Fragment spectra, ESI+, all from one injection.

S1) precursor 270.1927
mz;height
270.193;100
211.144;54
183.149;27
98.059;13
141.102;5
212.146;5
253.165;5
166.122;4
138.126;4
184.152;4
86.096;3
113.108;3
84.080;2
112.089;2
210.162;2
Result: C12H24N5O2+; most likely C12H23N5O2 as [M+H]+. No structure assigned. Likely class: Carboxylic acids and derivatives. It comes off at 0.8 min.
Chance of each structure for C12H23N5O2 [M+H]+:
- cyclo(L-Leu-Arg), CC(C)CC1NC(=O)C(CCCNC(=N)N)NC1=O, p=44%
- CCC(C)C1NC(=O)C(CCCNC(=N)N)NC1=O (in silico), p=7%
- none of these, p=49%

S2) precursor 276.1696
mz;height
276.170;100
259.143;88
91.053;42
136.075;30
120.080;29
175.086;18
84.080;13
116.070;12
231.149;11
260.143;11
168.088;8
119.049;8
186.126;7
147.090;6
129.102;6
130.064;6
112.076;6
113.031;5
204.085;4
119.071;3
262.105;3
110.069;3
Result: Ion formula C15H22N3O2+; adduct and structure open. It comes off at 0.7 min.
Chance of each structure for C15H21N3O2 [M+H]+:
- 3-(4-aminobutyl)-6-benzylpiperazine-2,5-dione, NCCCCC1NC(=O)C(Cc2ccccc2)NC1=O, p=41%
- none of these, p=59%

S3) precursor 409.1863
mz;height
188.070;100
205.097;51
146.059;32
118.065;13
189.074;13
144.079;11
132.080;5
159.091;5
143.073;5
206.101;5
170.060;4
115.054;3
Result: Ion formula C22H25N4O4+; adduct and structure open. It comes off at 0.9 min.

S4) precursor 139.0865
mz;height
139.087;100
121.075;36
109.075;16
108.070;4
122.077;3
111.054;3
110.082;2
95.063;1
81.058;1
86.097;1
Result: C7H11N2O+; most likely C7H10N2O as [M+H]+. No structure assigned. It comes off at 0.7 min.
Chance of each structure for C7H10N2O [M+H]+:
- 2-(3-methylpyrazin-2-yl)ethanol, Cc1nccnc1CCO, p=23%
- 2-(6-methylpyrazin-2-yl)ethanol, Cc1cncc(CCO)n1, p=21%
- 2-(5-methylpyrazin-2-yl)ethanol, Cc1cnc(CCO)cn1, p=5%
- 3-(2-methyl-1H-imidazol-5-yl)prop-2-en-1-ol, Cc1ncc(C=CCO)[nH]1, p=3%
- none of these, p=48%

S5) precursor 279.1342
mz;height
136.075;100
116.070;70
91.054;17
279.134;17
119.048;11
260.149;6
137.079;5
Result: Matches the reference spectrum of tyrosyl-proline. Formula C14H18N2O4, ion [M+H]+, structure NC(Cc1ccc(O)cc1)C(=O)N1CCCC1C(=O)O. It comes off at 0.7 min.

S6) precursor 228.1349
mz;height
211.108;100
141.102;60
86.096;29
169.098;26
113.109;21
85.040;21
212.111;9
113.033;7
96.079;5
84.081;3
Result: C10H18N3O3+; most likely C10H17N3O3 as [M+H]+. No structure assigned. Likely class: Carboxylic acids and derivatives. It comes off at 0.7 min.
Chance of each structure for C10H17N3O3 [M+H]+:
- Cordycedipeptide A, CCC(C)C1NC(=O)C(CC(N)=O)NC1=O, p=39%
- CC(C)CC1NC(=O)C(CC(N)=O)NC1=O, p=20%
- none of these, p=41%

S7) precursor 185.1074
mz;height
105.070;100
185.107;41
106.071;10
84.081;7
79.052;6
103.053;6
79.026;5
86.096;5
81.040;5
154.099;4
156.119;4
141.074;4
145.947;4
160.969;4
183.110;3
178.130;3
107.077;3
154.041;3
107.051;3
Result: C12H13N2+; most likely C12H12N2 as [M+H]+. No structure assigned. It comes off at 0.8 min.

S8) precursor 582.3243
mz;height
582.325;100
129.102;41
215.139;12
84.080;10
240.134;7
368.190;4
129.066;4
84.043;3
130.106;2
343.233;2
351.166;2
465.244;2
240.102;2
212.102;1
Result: C26H44N7O8+; most likely C26H43N7O8 as [M+H]+. No structure assigned. It comes off at 0.8 min.

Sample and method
Source given for the study: Escherichia coli
MS platform: maXis 4G
This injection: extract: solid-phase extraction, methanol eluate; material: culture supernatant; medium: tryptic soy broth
Dataset: AMG Bloom Attack
